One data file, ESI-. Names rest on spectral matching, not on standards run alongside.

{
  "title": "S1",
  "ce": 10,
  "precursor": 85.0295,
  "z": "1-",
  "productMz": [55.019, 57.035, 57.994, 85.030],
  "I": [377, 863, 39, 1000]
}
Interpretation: Ion C4H5O2-, likely [M-H]- of C4H6O2; structure open. Confidence 0.99. Retention 147 s.
Peaks:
- 85.030 = precursor
- 57.035 = C3H5O- (CO lost)
- 55.019 = C3H3O- (CH2O lost)
Chance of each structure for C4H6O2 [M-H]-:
- Methacrylic acid, C=C(C)C(=O)O, p=0.33
- Crotonic acid, CC=CC(=O)O, p=0.14
- something else, p=0.53

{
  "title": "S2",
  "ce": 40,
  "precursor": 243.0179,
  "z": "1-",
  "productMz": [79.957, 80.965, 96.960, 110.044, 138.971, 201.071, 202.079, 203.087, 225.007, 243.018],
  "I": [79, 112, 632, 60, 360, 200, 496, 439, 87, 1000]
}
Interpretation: Ion C6H11O8S-, likely [M-H]- of C6H12O8S; structure open. Confidence 0.99. Retention 133 s.
Peaks:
- 243.018 = precursor
- 225.007 = C6H9O7S- (H2O lost)
- 138.971 = C2H3O5S- (C4H8O3 lost)
- 96.960 = HO4S- (C6H10O4 lost)
- 80.965 = HO3S- (C6H10O5 lost)
Chance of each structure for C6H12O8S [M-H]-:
- CC1OC(O)C(OS(=O)(=O)O)C(O)C1O (in silico), p=0.05
- 2,3,4,5-tetrahydroxy-6-methyloxane-2-sulfonic acid, CC1OC(O)(S(=O)(=O)O)C(O)C(O)C1O, p=0.05
- CC(O)C(O)C(O)C(C=O)OS(=O)(=O)O (in silico), p=0.03
- something else, p=0.87

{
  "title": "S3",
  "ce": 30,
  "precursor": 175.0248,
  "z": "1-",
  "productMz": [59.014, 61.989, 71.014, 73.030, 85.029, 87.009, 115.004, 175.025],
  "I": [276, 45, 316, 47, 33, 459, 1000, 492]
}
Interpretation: Neutral formula C6H8O6 ([M-H]-); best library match Ascorbic acid, SMILES O=C1OC(C(O)CO)C(O)=C1O. Could also be OCC(O)c1oc(O)c(O)c1O. Compound class: Organoheterocyclic compounds / Dihydrofurans. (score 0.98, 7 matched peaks). Retention 159 s.
Peaks:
- 175.025 = precursor
- 115.004 = C4H3O4- (C2H4O2 lost)
- 87.009 = C3H3O3- (C3H4O3 lost)
- 85.029 = C4H5O2- (C2H2O4 lost)
- 73.030 = C3H5O2- (C3H2O4 lost)
- 71.014 = C3H3O2- (C3H4O4 lost)
- 59.014 = C2H3O2- (C4H4O4 lost)

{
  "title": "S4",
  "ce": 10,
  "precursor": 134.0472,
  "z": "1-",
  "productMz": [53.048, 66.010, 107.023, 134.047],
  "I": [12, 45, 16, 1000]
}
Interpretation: The ion is C5H4N5-. Confidence 0.99. Retention 168 s.

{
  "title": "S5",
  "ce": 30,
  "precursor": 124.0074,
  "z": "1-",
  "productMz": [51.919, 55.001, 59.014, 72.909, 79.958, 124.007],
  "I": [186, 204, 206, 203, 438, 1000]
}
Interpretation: Ion C2H6NO3S-, likely [M-H]- of C2H7NO3S; structure open. Confidence 0.91. Retention 169 s.
Peaks:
- 124.007 = precursor
- 59.014 = C2H3O2- (H3NOS lost)
Chance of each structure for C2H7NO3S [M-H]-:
- Taurine, NCCS(=O)(=O)O, p=0.48
- dimethylsulfamic acid, CN(C)S(=O)(=O)O, p=0.05
- something else, p=0.47

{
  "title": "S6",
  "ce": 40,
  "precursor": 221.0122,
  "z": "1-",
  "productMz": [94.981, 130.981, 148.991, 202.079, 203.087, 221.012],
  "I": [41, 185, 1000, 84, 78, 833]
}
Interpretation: Ion C7H9O6S-; neutral C7H10O6S, RDBE 3; structure open. Retention 157 s.
Peaks:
- 221.012 = precursor
- 148.991 = C4H5O4S- (C3H4O2 lost)
- 130.981 = C4H3O3S- (C3H6O3 lost)
- 94.981 = CH3O3S- (C6H6O3 lost)

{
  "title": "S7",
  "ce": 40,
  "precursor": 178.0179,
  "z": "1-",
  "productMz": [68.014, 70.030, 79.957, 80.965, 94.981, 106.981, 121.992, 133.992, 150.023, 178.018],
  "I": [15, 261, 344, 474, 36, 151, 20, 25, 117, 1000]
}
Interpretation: Ion C5H8NO4S-, likely [M-H]- of C5H9NO4S; structure open. Likely class: Organic sulfonic acids and derivatives. Confidence 0.98. Retention 139 s.
Peaks:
- 178.018 = precursor
- 150.023 = C4H8NO3S- (CO lost)
- 133.992 = C3H4NO3S- (C2H4O lost)
- 121.992 = C2H4NO3S- (C3H4O lost)
- 106.981 = C2H3O3S- (C3H5NO lost)
- 94.981 = CH3O3S- (C4H5NO lost)
- 80.965 = HO3S- (C5H7NO lost)
- 70.030 = C3H4NO- (C2H4O3S lost)
Chance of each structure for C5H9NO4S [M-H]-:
- O=CC=CNCCS(=O)(=O)O (in silico), p=0.16
- 2-(prop-2-enoylamino)ethanesulfonic acid, C=CC(=O)NCCS(=O)(=O)O, p=0.06
- C=CN(C=O)CCS(=O)(=O)O (in silico), p=0.04
- something else, p=0.74

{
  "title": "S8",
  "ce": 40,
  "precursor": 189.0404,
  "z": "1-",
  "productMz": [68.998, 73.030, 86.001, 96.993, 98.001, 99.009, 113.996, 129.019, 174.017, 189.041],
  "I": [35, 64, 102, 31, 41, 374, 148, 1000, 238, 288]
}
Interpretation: The ion is C7H9O6-. Confidence 1.00. Retention 177 s.
Peaks:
- 189.041 = precursor
- 174.017 = C6H6O6-•
- 129.019 = C5H5O4- (C2H4O2 lost)
- 113.996 = C4H2O4-•
- 99.009 = C4H3O3- (C3H6O3 lost)
- 73.030 = C3H5O2- (C4H4O4 lost)

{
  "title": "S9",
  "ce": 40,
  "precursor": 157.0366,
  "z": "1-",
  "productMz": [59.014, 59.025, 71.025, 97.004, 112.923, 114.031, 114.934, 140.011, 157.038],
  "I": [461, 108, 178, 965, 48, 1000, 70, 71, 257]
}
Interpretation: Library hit: Allantoin; C4H6N4O3; [M-H]-; N=C(O)NC1N=C(O)N=C1O. Could also be allantonin (NC(=O)Nc1[nH]c(=O)[nH]c1O). Belongs to Azoles. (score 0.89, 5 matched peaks). Retention 139 s.
Peaks:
- 157.038 = precursor
- 140.011 = C4H2N3O3- (NH3 lost)
- 114.031 = C3H4N3O2- (HNCO lost)
- 97.004 = C3HN2O2- (CH4N2O lost)
- 71.025 = C2H3N2O- (C2H2N2O2 lost)

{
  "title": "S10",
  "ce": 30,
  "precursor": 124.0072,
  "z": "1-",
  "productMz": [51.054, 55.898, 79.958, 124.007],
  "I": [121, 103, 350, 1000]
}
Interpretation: Ion C2H6NO3S-, likely [M-H]- of C2H7NO3S; structure open. Confidence 0.92. Retention 133 s.
Chance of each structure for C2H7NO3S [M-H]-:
- Taurine, NCCS(=O)(=O)O, p=0.48
- dimethylsulfamic acid, CN(C)S(=O)(=O)O, p=0.03
- something else, p=0.49

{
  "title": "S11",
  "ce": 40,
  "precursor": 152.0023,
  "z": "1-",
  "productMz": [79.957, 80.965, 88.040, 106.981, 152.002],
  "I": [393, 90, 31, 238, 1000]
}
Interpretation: Ion C3H6NO4S-, likely [M-H]- of C3H7NO4S; structure open. Likely class: Organic sulfonic acids and derivatives. Confidence 1.00. Retention 148 s.
Peaks:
- 152.002 = precursor
- 106.981 = C2H3O3S- (CH3NO lost)
- 88.040 = C3H6NO2- (O2S lost)
- 80.965 = HO3S- (C3H5NO lost)
Chance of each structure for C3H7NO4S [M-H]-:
- 2-formamidoethanesulfonic acid, O=CNCCS(=O)(=O)O (in silico), p=0.19
- something else, p=0.81

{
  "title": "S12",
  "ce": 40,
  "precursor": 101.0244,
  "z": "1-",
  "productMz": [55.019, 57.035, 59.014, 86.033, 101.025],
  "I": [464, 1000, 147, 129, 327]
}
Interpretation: The ion is C4H5O3-. Confidence 1.00. Retention 132 s.
Peaks:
- 101.025 = precursor
- 59.014 = C2H3O2- (C2H2O lost)
- 57.035 = C3H5O- (CO2 lost)
- 55.019 = C3H3O- (CH2O2 lost)

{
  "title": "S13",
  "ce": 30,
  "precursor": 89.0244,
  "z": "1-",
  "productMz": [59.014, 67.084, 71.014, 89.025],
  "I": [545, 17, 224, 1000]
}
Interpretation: Ion C3H5O3-, likely [M-H]- of C3H6O3; structure open. Confidence 0.90. Retention 133 s.
Peaks:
- 89.025 = precursor
- 71.014 = C3H3O2- (H2O lost)
- 59.014 = C2H3O2- (CH2O lost)
Chance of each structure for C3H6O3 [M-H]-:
- cyclopropane-1,1,2-triol, OC1CC1(O)O, p=0.27
- Dihydroxyacetone, O=C(CO)CO, p=0.16
- something else, p=0.57

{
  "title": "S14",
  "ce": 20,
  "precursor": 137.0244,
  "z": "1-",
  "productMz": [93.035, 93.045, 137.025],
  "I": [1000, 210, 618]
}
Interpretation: Ion C7H5O3-, likely [M-H]- of C7H6O3; structure open. Confidence 0.97. Retention 153 s.
Peaks:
- 137.025 = precursor
- 93.035 = C6H5O- (CO2 lost)
Chance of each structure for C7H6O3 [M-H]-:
- 4-Hydroxybenzoic acid, O=C(O)c1ccc(O)cc1, p=0.47
- Salicylic acid, O=C(O)c1ccccc1O, p=0.15
- 3-oxocyclohexa-1,4-diene-1-carboxylic acid, O=C1C=CCC(C(=O)O)=C1, p=0.03
- something else, p=0.35

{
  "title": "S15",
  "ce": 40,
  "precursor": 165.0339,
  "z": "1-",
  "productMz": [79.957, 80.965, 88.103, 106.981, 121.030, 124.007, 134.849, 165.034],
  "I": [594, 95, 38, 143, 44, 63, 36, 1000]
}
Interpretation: Ion C4H9N2O3S-, likely [M-H]- of C4H10N2O3S; structure open. Likely class: Organic sulfonic acids and derivatives. Confidence 0.94. Retention 183 s.
Peaks:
- 165.034 = precursor
- 124.007 = C2H6NO3S- (C2H3N lost)
- 106.981 = C2H3O3S- (C2H6N2 lost)
- 80.965 = HO3S- (C4H8N2 lost)
Chance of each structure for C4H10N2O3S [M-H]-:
- CC(N)=NCCS(=O)(=O)O (in silico), p=0.15
- NC=CNCCS(=O)(=O)O (in silico), p=0.05
- something else, p=0.80

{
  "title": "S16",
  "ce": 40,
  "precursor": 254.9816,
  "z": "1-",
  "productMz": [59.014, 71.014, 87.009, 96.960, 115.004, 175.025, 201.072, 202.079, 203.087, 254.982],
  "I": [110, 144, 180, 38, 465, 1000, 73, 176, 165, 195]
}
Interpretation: Ion C6H7O9S-, likely [M-H]- of C6H8O9S; structure open. Confidence 0.98. Retention 159 s.
Peaks:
- 254.982 = precursor
- 175.025 = C6H7O6- (SO3 lost)
- 115.004 = C4H3O4- (C2H4O5S lost)
- 87.009 = C3H3O3- (C3H4O6S lost)
- 71.014 = C3H3O2- (C3H4O7S lost)
- 59.014 = C2H3O2- (C4H4O7S lost)
Chance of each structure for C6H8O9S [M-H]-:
- ascorbic acid 2-sulfate, O=C1OC(C(O)CO)C(O)=C1OS(=O)(=O)O, p=0.09
- Ascorbic acid 3-sulfate, O=C1OC(C(O)CO)C(OS(=O)(=O)O)=C1O, p=0.09
- something else, p=0.82

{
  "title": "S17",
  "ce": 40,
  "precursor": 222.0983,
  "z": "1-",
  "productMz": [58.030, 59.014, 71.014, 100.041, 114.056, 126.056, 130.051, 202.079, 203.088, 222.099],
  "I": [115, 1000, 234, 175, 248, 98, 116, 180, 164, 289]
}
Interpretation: The ion is C8H16NO6-. Likely class: Organooxygen compounds. Confidence 1.00. Retention 148 s.
Peaks:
- 222.099 = precursor
- 130.051 = C5H8NO3- (C3H8O3 lost)
- 126.056 = C6H8NO2- (C2H8O4 lost)
- 114.056 = C5H8NO2- (C3H8O4 lost)
- 100.041 = C4H6NO2- (C4H10O4 lost)
- 71.014 = C3H3O2- (C5H13NO4 lost)
- 59.014 = C2H3O2- (C6H13NO4 lost)
- 58.030 = C2H4NO- (C6H12O5 lost)

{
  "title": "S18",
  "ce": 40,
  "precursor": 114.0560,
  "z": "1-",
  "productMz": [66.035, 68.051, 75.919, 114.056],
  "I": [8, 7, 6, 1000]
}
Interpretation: The ion is C5H8NO2-. Confidence 0.98. Retention 185 s.
Peaks:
- 114.056 = precursor
- 68.051 = C4H6N- (CH2O2 lost)
- 66.035 = C4H4N- (CH4O2 lost)

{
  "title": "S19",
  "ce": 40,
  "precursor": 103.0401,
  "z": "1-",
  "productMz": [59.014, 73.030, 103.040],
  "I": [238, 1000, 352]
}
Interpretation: The ion is C4H7O3-. Confidence 1.00. Retention 166 s.
Peaks:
- 103.040 = precursor
- 73.030 = C3H5O2- (CH2O lost)
- 59.014 = C2H3O2- (C2H4O lost)

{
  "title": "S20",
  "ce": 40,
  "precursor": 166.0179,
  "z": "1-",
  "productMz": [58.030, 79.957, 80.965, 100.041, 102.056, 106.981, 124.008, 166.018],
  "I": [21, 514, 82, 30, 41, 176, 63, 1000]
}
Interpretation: The ion is C4H8NO4S-. Likely class: Organic sulfonic acids and derivatives. Confidence 1.00. Retention 137 s.
Peaks:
- 166.018 = precursor
- 124.008 = C2H6NO3S- (C2H2O lost)
- 106.981 = C2H3O3S- (C2H5NO lost)
- 102.056 = C4H8NO2- (O2S lost)
- 100.041 = C4H6NO2- (H2O2S lost)
- 80.965 = HO3S- (C4H7NO lost)
- 58.030 = C2H4NO- (C2H4O3S lost)

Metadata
Instrument: Thermo Orbitrap Exploris 120
Run details: run type: pooled QC; chromatography: HILIC; Premier ZHILIC column (2.1 × 100 mm, 1.7 μm); material: Colon
Project: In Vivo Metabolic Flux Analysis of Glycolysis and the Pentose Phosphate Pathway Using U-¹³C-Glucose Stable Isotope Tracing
